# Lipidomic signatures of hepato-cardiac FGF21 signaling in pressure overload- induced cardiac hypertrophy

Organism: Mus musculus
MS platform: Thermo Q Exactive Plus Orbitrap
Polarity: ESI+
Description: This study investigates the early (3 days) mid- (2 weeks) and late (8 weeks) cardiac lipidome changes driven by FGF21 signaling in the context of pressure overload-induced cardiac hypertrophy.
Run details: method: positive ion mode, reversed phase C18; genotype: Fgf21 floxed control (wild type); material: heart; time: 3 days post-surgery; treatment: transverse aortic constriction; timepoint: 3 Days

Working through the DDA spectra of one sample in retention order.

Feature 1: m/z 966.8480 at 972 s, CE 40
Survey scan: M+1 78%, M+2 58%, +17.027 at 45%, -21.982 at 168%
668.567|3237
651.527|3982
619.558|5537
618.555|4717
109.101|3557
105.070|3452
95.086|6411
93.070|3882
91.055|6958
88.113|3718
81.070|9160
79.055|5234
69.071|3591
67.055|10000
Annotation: The ion is C62H112NO6+.
Peaks:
- 67.055 = C5H7+
- 69.071 = C5H9+
- 79.055 = C6H7+
- 81.070 = C6H9+
- 91.055 = C7H7+
- 93.070 = C7H9+
- 95.086 = C7H11+
- 105.070 = C8H9+
- 109.101 = C8H13+
- 619.558 = C39H73NO4+•
- 651.527 = C42H69NO4+•
- 668.567 = C43H74NO4+

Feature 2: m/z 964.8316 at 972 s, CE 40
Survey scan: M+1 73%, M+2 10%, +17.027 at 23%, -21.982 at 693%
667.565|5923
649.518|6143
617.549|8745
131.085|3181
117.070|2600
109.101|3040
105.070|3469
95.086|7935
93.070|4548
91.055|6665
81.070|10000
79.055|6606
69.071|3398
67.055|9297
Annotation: Ion C62H110NO6+, likely [M+NH4]+ of C62H106O6; structure open. Likely class: Glycerolipids.
Peaks:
- 67.055 = C5H7+
- 69.071 = C5H9+
- 79.055 = C6H7+
- 81.070 = C6H9+
- 91.055 = C7H7+
- 93.070 = C7H9+
- 95.086 = C7H11+
- 105.070 = C8H9+
- 109.101 = C8H13+
- 117.070 = C9H9+
- 131.085 = C10H11+
- 617.549 = C40H73O4+
- 649.518 = C43H69O4+
- 667.565 = C44H75O4+

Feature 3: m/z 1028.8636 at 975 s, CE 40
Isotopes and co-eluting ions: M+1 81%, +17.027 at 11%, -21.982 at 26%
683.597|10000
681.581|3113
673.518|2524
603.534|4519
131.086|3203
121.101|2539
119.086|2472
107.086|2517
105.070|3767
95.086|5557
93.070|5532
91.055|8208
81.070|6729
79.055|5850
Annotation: The ion is C67H114NO6+. Likely class: Glycerolipids.
Peaks:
- 79.055 = C6H7+
- 81.070 = C6H9+
- 91.055 = C7H7+
- 93.070 = C7H9+
- 95.086 = C7H11+
- 105.070 = C8H9+
- 107.086 = C8H11+
- 119.086 = C9H11+
- 121.101 = C9H13+
- 131.086 = C10H11+
- 603.534 = C39H71O4+
- 673.518 = C45H69O4+
- 681.581 = C45H77O4+
- 683.597 = C45H79O4+

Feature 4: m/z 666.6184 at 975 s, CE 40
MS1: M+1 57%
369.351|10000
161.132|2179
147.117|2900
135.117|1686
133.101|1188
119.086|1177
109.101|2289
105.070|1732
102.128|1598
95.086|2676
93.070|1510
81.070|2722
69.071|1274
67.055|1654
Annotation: The ion is C45H80NO2+.
Peaks:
- 67.055 = C5H7+
- 69.071 = C5H9+
- 81.070 = C6H9+
- 93.070 = C7H9+
- 95.086 = C7H11+
- 105.070 = C8H9+
- 109.101 = C8H13+
- 119.086 = C9H11+
- 133.101 = C10H13+
- 135.117 = C10H15+
- 147.117 = C11H15+
- 161.132 = C12H17+
- 369.351 = C27H45+

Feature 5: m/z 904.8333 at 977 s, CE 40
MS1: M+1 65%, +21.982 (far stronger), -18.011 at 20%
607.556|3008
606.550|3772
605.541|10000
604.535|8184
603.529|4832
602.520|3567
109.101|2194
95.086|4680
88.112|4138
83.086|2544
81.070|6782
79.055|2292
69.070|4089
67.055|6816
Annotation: The ion is C57H110NO6+.
Peaks:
- 67.055 = C5H7+
- 69.070 = C5H9+
- 79.055 = C6H7+
- 81.070 = C6H9+
- 83.086 = C6H11+
- 95.086 = C7H11+
- 109.101 = C8H13+
- 604.535 = C38H70NO4+
- 605.541 = C38H71NO4+•
- 606.550 = C38H72NO4+

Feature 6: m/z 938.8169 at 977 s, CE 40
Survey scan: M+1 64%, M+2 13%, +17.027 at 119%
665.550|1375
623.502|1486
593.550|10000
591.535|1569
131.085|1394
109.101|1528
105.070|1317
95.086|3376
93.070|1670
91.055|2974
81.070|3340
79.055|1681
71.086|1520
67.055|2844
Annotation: Lipid: TG 57:6 (C60H104O6, [M+NH4]+). Sum composition; the individual chains are not resolved.
Peaks:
- 67.055 = C5H7+
- 71.086 = C5H11+
- 79.055 = C6H7+
- 81.070 = C6H9+
- 91.055 = C7H7+
- 93.070 = C7H9+
- 95.086 = C7H11+
- 105.070 = C8H9+
- 109.101 = C8H13+
- 131.085 = C10H11+
- 591.535 = C38H71O4+
- 593.550 = C38H73O4+
- 623.502 = C41H67O4+
- 665.550 = C44H73O4+

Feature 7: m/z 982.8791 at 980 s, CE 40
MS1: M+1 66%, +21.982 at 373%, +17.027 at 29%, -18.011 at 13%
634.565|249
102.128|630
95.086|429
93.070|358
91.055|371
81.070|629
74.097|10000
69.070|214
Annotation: The ion is C63H116NO6+.
Peaks:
- 81.070 = C6H9+
- 95.086 = C7H11+

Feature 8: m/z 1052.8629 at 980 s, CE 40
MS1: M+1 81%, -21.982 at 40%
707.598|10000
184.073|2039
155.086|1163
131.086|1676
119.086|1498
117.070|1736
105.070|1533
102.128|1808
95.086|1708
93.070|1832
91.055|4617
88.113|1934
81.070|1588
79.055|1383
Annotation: Ion C69H114NO6+, likely [M+NH4]+ of C69H110O6; structure open.
Peaks:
- 79.055 = C6H7+
- 81.070 = C6H9+
- 91.055 = C7H7+
- 93.070 = C7H9+
- 95.086 = C7H11+
- 105.070 = C8H9+
- 117.070 = C9H9+
- 119.086 = C9H11+
- 131.086 = C10H11+
- 155.086 = C12H11+
- 184.073 = C9H12O4+•
- 707.598 = C47H79O4+

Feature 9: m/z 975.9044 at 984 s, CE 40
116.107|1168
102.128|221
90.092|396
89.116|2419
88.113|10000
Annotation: The ion is C61H119N2O6+. Another ion of the same compound would help confirm this.
Peaks:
- 88.113 = C5H14N+
- 116.107 = C6H14NO+

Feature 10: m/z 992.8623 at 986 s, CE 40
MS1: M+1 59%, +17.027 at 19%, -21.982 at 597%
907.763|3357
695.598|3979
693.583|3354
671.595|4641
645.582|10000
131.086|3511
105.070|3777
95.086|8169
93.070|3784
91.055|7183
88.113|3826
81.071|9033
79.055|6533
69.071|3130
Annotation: The ion is C64H114NO6+.
Peaks:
- 69.071 = C5H9+
- 79.055 = C6H7+
- 81.071 = C6H9+
- 91.055 = C7H7+
- 93.070 = C7H9+
- 95.086 = C7H11+
- 105.070 = C8H9+
- 131.086 = C10H11+
- 645.582 = C42H77O4+
- 693.583 = C46H77O4+
- 695.598 = C46H79O4+
- 907.763 = C58H101NO6+•

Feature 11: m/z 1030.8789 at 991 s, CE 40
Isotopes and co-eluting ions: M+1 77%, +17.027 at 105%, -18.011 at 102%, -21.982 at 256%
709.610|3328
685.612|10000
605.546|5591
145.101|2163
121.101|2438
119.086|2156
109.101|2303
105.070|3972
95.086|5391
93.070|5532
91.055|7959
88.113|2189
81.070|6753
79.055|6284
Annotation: The ion is C67H116NO6+. Likely class: Glycerolipids.
Peaks:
- 79.055 = C6H7+
- 81.070 = C6H9+
- 91.055 = C7H7+
- 93.070 = C7H9+
- 95.086 = C7H11+
- 105.070 = C8H9+
- 109.101 = C8H13+
- 119.086 = C9H11+
- 121.101 = C9H13+
- 145.101 = C11H13+
- 685.612 = C45H81O4+

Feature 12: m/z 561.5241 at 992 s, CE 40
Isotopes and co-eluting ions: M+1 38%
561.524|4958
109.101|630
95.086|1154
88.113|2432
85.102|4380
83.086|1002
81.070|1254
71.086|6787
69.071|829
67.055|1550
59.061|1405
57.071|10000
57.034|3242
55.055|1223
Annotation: The ion is best explained as C37H69O3+.
Peaks:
- 55.055 = C4H7+
- 57.034 = C3H5O+
- 57.071 = C4H9+
- 67.055 = C5H7+
- 69.071 = C5H9+
- 71.086 = C5H11+
- 81.070 = C6H9+
- 83.086 = C6H11+
- 85.102 = C6H13+
- 95.086 = C7H11+
- 109.101 = C8H13+
- 561.524 = precursor

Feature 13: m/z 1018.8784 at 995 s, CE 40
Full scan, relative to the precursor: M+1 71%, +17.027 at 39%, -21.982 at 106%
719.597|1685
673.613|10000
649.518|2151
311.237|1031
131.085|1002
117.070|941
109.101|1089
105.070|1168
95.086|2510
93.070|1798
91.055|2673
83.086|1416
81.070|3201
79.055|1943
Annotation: Ion C66H116NO6+, likely [M+NH4]+ of C66H112O6; structure open. Likely class: Glycerolipids.
Peaks:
- 79.055 = C6H7+
- 81.070 = C6H9+
- 83.086 = C6H11+
- 91.055 = C7H7+
- 93.070 = C7H9+
- 95.086 = C7H11+
- 105.070 = C8H9+
- 109.101 = C8H13+
- 117.070 = C9H9+
- 131.085 = C10H11+
- 311.237 = C22H31O+
- 649.518 = C43H69O4+
- 673.613 = C44H81O4+
- 719.597 = C48H79O4+

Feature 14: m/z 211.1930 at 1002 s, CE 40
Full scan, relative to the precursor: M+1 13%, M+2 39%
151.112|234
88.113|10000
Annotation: Unassigned.

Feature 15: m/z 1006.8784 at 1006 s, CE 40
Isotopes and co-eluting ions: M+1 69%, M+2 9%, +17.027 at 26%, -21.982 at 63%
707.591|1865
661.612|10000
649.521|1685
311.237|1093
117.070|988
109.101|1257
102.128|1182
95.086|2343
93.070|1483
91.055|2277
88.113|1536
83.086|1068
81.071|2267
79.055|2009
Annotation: The ion is C65H116NO6+.
Peaks:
- 79.055 = C6H7+
- 81.071 = C6H9+
- 83.086 = C6H11+
- 91.055 = C7H7+
- 93.070 = C7H9+
- 95.086 = C7H11+
- 109.101 = C8H13+
- 117.070 = C9H9+
- 311.237 = C22H31O+
- 649.521 = C43H69O4+
- 661.612 = C43H81O4+
- 707.591 = C46H77NO4+•

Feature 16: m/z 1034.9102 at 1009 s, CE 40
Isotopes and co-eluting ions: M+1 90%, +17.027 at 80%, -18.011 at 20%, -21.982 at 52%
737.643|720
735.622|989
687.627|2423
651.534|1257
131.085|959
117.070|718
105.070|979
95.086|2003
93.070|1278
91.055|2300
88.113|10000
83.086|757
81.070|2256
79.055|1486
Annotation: The ion is C67H120NO6+.
Peaks:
- 79.055 = C6H7+
- 81.070 = C6H9+
- 83.086 = C6H11+
- 91.055 = C7H7+
- 93.070 = C7H9+
- 95.086 = C7H11+
- 105.070 = C8H9+
- 117.070 = C9H9+
- 131.085 = C10H11+
- 651.534 = C43H71O4+
- 687.627 = C45H83O4+
- 737.643 = C49H85O4+

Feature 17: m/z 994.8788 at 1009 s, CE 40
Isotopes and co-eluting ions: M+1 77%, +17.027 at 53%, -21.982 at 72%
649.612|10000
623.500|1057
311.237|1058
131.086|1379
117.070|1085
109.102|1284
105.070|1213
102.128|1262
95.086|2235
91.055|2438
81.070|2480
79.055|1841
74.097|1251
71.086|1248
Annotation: The ion is C64H116NO6+. Likely class: Glycerolipids.
Peaks:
- 71.086 = C5H11+
- 79.055 = C6H7+
- 81.070 = C6H9+
- 91.055 = C7H7+
- 95.086 = C7H11+
- 105.070 = C8H9+
- 109.102 = C8H13+
- 117.070 = C9H9+
- 131.086 = C10H11+
- 311.237 = C22H31O+
- 649.612 = C42H81O4+

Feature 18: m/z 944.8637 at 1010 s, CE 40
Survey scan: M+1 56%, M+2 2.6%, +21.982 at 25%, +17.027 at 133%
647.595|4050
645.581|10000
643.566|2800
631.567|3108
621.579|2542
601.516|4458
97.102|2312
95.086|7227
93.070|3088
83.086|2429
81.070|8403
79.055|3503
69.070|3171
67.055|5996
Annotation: The ion is C60H114NO6+.
Peaks:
- 67.055 = C5H7+
- 69.070 = C5H9+
- 79.055 = C6H7+
- 81.070 = C6H9+
- 83.086 = C6H11+
- 93.070 = C7H9+
- 95.086 = C7H11+
- 97.102 = C7H13+
- 631.567 = C41H75O4+
- 643.566 = C42H75O4+
- 645.581 = C42H77O4+
- 647.595 = C42H79O4+

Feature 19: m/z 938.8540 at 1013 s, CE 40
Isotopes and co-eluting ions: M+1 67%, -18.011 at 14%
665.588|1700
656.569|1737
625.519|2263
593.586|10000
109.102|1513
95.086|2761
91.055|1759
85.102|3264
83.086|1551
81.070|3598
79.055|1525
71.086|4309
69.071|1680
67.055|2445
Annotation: The ion is C61H112NO5+. Another ion of the same compound would help confirm this.
Peaks:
- 67.055 = C5H7+
- 69.071 = C5H9+
- 71.086 = C5H11+
- 79.055 = C6H7+
- 81.070 = C6H9+
- 83.086 = C6H11+
- 85.102 = C6H13+
- 91.055 = C7H7+
- 95.086 = C7H11+
- 109.102 = C8H13+
- 593.586 = C39H77O3+
- 625.519 = C41H69O4+
- 665.588 = C45H77O3+

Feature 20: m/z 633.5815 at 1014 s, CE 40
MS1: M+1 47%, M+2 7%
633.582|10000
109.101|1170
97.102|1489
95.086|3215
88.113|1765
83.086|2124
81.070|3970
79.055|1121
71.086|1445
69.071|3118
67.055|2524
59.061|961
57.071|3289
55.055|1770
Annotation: Best ion formula, uncertain: C41H77O4+.
Peaks:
- 55.055 = C4H7+
- 57.071 = C4H9+
- 67.055 = C5H7+
- 69.071 = C5H9+
- 71.086 = C5H11+
- 79.055 = C6H7+
- 81.070 = C6H9+
- 83.086 = C6H11+
- 95.086 = C7H11+
- 97.102 = C7H13+
- 109.101 = C8H13+
- 633.582 = precursor

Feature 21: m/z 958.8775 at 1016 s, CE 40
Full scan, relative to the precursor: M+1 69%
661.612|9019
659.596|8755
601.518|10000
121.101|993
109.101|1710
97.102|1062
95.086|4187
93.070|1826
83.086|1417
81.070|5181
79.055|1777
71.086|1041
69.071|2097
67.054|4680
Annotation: Lipid: TG 58:3 (C61H112O6, [M+NH4]+). Only the total of carbons and double bonds is known.
Peaks:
- 67.054 = C5H7+
- 69.071 = C5H9+
- 71.086 = C5H11+
- 79.055 = C6H7+
- 81.070 = C6H9+
- 83.086 = C6H11+
- 93.070 = C7H9+
- 95.086 = C7H11+
- 97.102 = C7H13+
- 109.101 = C8H13+
- 121.101 = C9H13+
- 601.518 = C39H69O4+
- 659.596 = C43H79O4+
- 661.612 = C43H81O4+

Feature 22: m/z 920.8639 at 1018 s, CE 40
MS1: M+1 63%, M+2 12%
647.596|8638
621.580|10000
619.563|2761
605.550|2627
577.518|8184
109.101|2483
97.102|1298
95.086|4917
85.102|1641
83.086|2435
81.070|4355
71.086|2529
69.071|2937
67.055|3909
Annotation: Level 3: TG 55:1 | C58H110O6 | [M+NH4]+. Only the total of carbons and double bonds is known.
Peaks:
- 67.055 = C5H7+
- 69.071 = C5H9+
- 71.086 = C5H11+
- 81.070 = C6H9+
- 83.086 = C6H11+
- 85.102 = C6H13+
- 95.086 = C7H11+
- 97.102 = C7H13+
- 109.101 = C8H13+
- 577.518 = C37H69O4+
- 605.550 = C39H73O4+
- 621.580 = C40H77O4+
- 647.596 = C42H79O4+

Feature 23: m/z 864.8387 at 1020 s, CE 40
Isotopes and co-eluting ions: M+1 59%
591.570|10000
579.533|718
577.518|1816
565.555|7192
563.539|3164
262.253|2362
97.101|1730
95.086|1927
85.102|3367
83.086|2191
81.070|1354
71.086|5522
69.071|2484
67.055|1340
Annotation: The ion is C55H110NO5+.
Peaks:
- 67.055 = C5H7+
- 69.071 = C5H9+
- 71.086 = C5H11+
- 81.070 = C6H9+
- 83.086 = C6H11+
- 85.102 = C6H13+
- 95.086 = C7H11+
- 97.101 = C7H13+
- 262.253 = C18H32N+
- 563.539 = C37H71O3+
- 565.555 = C37H73O3+
- 591.570 = C39H75O3+

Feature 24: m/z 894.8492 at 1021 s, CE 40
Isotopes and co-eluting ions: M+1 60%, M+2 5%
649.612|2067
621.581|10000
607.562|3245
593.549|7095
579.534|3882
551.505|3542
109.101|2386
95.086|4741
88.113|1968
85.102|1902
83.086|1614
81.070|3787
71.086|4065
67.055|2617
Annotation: The ion is C56H112NO6+. Likely class: Glycerolipids.
Peaks:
- 67.055 = C5H7+
- 71.086 = C5H11+
- 81.070 = C6H9+
- 83.086 = C6H11+
- 85.102 = C6H13+
- 95.086 = C7H11+
- 109.101 = C8H13+
- 551.505 = C35H67O4+
- 579.534 = C37H71O4+
- 593.549 = C38H73O4+
- 621.581 = C40H77O4+
- 649.612 = C42H81O4+

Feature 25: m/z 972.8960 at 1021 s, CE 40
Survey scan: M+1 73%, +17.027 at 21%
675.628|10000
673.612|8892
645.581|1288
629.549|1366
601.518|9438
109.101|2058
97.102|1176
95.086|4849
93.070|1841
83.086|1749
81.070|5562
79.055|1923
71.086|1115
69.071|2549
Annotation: triacylglycerol; TG 59:3; C62H114O6; [M+NH4]+. Only the total of carbons and double bonds is known.
Peaks:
- 69.071 = C5H9+
- 71.086 = C5H11+
- 79.055 = C6H7+
- 81.070 = C6H9+
- 83.086 = C6H11+
- 93.070 = C7H9+
- 95.086 = C7H11+
- 97.102 = C7H13+
- 109.101 = C8H13+
- 601.518 = C39H69O4+
- 629.549 = C41H73O4+
- 645.581 = C42H77O4+
- 673.612 = C44H81O4+
- 675.628 = C44H83O4+

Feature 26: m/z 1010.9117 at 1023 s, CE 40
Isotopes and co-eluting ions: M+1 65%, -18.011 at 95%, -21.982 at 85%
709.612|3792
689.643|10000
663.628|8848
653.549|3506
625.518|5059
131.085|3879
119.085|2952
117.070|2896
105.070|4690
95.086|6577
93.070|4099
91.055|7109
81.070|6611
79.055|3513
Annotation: triacylglycerol; TG 62:5; C65H116O6; [M+NH4]+. Only the total of carbons and double bonds is known.
Peaks:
- 79.055 = C6H7+
- 81.070 = C6H9+
- 91.055 = C7H7+
- 93.070 = C7H9+
- 95.086 = C7H11+
- 105.070 = C8H9+
- 117.070 = C9H9+
- 119.085 = C9H11+
- 131.085 = C10H11+
- 625.518 = C41H69O4+
- 653.549 = C43H73O4+
- 663.628 = C43H83O4+
- 689.643 = C45H85O4+
- 709.612 = C47H81O4+

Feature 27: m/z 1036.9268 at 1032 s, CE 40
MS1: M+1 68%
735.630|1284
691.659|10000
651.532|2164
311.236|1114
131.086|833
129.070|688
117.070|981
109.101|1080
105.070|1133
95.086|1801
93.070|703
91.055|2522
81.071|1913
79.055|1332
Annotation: Ion C67H122NO6+, likely [M+NH4]+ of C67H118O6; structure open.
Peaks:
- 79.055 = C6H7+
- 81.071 = C6H9+
- 91.055 = C7H7+
- 93.070 = C7H9+
- 95.086 = C7H11+
- 105.070 = C8H9+
- 109.101 = C8H13+
- 117.070 = C9H9+
- 129.070 = C10H9+
- 131.086 = C10H11+
- 311.236 = C22H31O+
- 691.659 = C45H87O4+
- 735.630 = C49H83O4+

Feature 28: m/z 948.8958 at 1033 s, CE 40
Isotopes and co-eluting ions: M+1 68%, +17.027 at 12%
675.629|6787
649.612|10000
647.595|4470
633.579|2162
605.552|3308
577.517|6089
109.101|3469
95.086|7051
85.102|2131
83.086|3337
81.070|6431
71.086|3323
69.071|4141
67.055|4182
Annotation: The ion is C60H118NO6+. Likely class: Glycerolipids.
Peaks:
- 67.055 = C5H7+
- 69.071 = C5H9+
- 71.086 = C5H11+
- 81.070 = C6H9+
- 83.086 = C6H11+
- 85.102 = C6H13+
- 95.086 = C7H11+
- 109.101 = C8H13+
- 577.517 = C37H69O4+
- 605.552 = C39H73O4+
- 649.612 = C42H81O4+
- 675.629 = C44H83O4+

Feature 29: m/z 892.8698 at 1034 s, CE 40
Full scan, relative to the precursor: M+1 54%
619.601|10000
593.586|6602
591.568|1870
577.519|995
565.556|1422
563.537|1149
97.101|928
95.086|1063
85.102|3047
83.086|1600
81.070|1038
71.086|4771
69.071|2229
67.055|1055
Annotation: The ion is C57H114NO5+.
Peaks:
- 67.055 = C5H7+
- 69.071 = C5H9+
- 71.086 = C5H11+
- 81.070 = C6H9+
- 83.086 = C6H11+
- 85.102 = C6H13+
- 95.086 = C7H11+
- 97.101 = C7H13+
- 565.556 = C37H73O3+
- 593.586 = C39H77O3+
- 619.601 = C41H79O3+

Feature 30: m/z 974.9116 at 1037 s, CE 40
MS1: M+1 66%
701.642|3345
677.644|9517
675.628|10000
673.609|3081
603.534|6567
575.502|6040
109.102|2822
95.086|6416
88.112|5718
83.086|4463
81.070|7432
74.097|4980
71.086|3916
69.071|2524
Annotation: The ion is C62H120NO6+.
Peaks:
- 69.071 = C5H9+
- 71.086 = C5H11+
- 81.070 = C6H9+
- 83.086 = C6H11+
- 95.086 = C7H11+
- 109.102 = C8H13+
- 575.502 = C37H67O4+
- 603.534 = C39H71O4+
- 675.628 = C44H83O4+
- 677.644 = C44H85O4+
- 701.642 = C46H85O4+

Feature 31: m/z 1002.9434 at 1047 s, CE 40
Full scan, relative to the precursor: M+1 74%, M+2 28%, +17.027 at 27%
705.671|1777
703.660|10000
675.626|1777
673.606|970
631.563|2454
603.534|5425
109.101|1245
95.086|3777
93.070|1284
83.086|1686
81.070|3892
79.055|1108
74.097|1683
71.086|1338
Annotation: The ion is C64H124NO6+.
Peaks:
- 71.086 = C5H11+
- 79.055 = C6H7+
- 81.070 = C6H9+
- 83.086 = C6H11+
- 93.070 = C7H9+
- 95.086 = C7H11+
- 109.101 = C8H13+
- 603.534 = C39H71O4+
- 703.660 = C46H87O4+

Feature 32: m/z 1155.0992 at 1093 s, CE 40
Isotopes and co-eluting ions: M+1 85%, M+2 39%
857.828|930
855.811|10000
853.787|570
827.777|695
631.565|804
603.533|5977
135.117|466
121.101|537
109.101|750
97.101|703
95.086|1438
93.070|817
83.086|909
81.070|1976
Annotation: The ion is C75H144NO6+.
Peaks:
- 81.070 = C6H9+
- 83.086 = C6H11+
- 93.070 = C7H9+
- 95.086 = C7H11+
- 97.101 = C7H13+
- 109.101 = C8H13+
- 121.101 = C9H13+
- 135.117 = C10H15+
- 855.811 = C56H105NO4+•

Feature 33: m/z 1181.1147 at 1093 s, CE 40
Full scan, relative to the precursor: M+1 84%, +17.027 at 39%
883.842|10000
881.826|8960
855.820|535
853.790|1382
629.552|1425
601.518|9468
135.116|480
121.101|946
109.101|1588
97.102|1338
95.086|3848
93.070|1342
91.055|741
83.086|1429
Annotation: The ion is C77H146NO6+.
Peaks:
- 83.086 = C6H11+
- 91.055 = C7H7+
- 93.070 = C7H9+
- 95.086 = C7H11+
- 97.102 = C7H13+
- 109.101 = C8H13+
- 121.101 = C9H13+
- 135.116 = C10H15+
- 853.790 = C56H103NO4+•
- 855.820 = C57H107O4+
- 881.826 = C58H107NO4+•
- 883.842 = C58H109NO4+•
